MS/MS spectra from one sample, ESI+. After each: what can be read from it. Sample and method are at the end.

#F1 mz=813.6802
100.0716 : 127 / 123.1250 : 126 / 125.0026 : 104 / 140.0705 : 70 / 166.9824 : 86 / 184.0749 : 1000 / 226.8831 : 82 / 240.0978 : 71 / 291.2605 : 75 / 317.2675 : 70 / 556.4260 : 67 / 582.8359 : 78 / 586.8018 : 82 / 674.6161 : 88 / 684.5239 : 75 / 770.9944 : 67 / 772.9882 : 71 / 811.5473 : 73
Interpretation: [M+H]+ of SM 42:2;O2, C47H93N2O6P (rule-based lipid annotation). Only the total of carbons and double bonds is known. Observed at 7.2 min.

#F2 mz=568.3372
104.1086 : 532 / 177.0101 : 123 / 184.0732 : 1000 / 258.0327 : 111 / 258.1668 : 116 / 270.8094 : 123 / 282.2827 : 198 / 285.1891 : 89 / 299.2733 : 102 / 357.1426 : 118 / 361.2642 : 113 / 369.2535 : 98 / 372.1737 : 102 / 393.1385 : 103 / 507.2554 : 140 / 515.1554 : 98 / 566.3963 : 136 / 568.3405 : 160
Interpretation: The ion is C28H52NNaO7P+. Another ion of the same compound would help confirm this. Observed at 6.6 min.

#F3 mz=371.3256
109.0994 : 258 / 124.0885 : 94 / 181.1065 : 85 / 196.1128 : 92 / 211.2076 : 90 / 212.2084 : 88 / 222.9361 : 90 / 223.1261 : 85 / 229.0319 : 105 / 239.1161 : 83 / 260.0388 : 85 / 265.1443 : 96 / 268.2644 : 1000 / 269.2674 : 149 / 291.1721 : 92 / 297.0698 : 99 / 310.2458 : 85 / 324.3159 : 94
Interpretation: The ion is C21H43N2O3+. Observed at 6.1 min.

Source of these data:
Source given for the study: Homo sapiens
Mass spectrometer: maXis
Preparation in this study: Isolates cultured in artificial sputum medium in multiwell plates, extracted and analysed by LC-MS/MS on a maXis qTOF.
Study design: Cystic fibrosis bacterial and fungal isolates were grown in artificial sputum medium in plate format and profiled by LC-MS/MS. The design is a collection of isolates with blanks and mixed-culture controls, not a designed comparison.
Medium: artificial sputum medium
Material: culture
Data set: CF Strains ASM Media
Keywords: Cystic Fibrosis, isolates, pathogen
